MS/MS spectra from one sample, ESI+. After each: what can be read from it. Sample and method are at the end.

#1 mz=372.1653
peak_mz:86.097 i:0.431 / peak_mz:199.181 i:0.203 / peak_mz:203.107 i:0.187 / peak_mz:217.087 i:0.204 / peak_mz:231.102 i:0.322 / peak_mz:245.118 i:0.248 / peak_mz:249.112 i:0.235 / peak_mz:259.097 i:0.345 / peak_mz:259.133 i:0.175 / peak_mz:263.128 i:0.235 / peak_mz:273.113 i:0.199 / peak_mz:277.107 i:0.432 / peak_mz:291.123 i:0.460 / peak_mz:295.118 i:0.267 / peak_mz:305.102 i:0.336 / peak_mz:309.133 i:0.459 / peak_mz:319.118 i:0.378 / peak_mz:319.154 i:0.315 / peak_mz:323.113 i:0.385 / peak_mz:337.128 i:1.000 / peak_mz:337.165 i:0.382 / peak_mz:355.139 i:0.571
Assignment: Composition C17H26NO8+; not identified further. (p = 1.00). Eluted at 330 s.

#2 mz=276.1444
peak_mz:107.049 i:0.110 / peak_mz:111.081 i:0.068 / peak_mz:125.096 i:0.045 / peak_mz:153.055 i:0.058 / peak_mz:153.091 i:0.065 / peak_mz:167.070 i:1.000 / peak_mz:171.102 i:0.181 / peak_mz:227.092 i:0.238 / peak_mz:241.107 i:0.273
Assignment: Ion C12H22NO6+, likely [M+NH4]+ of C12H18O6; structure open. (p = 0.98). Eluted at 330 s.

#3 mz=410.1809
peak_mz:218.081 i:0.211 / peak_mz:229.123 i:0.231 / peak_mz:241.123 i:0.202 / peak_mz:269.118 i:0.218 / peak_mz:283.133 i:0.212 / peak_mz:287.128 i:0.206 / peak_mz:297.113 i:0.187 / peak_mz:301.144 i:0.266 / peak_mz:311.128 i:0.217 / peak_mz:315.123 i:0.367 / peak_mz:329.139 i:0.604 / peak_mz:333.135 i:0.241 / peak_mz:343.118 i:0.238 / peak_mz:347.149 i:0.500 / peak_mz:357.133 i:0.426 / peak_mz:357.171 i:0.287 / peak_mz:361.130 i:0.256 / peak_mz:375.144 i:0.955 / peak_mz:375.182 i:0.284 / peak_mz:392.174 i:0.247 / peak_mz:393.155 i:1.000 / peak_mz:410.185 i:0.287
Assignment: Composition C20H28NO8+; not identified further. (p = 1.00). Eluted at 331 s.

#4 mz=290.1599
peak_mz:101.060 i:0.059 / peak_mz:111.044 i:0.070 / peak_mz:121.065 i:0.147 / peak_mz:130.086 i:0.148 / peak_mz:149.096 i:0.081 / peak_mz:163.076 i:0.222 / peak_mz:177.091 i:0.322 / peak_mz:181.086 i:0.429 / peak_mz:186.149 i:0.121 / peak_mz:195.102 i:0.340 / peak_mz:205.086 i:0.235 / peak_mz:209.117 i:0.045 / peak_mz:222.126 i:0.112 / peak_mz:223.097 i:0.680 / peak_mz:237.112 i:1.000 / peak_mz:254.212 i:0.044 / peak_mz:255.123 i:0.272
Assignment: Composition C13H24NO6+; not identified further. (p = 1.00). Eluted at 332 s.

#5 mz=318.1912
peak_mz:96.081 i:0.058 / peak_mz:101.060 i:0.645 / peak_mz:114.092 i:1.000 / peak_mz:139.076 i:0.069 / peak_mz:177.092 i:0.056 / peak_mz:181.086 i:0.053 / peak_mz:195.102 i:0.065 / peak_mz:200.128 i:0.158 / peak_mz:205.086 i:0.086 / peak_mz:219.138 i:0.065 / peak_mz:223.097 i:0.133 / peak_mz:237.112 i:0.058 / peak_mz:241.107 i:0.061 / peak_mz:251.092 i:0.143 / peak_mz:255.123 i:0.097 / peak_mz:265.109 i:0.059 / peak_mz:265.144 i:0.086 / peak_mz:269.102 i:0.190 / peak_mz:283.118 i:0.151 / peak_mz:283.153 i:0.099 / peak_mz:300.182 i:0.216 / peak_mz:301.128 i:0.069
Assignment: Ion formula probably C15H28NO6+. (p = 0.84). Eluted at 331 s.

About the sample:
MS platform: Q Exactive
Preparation in this study: Dissolved organic matter, solid-phase extracted (PPL); LC-MS/MS on Q Exactive, positive mode.
Method: Q Exactive, positive mode, MS2
Material: dissolved organic matter
Study: DOM Interlab-LCMS Lab1
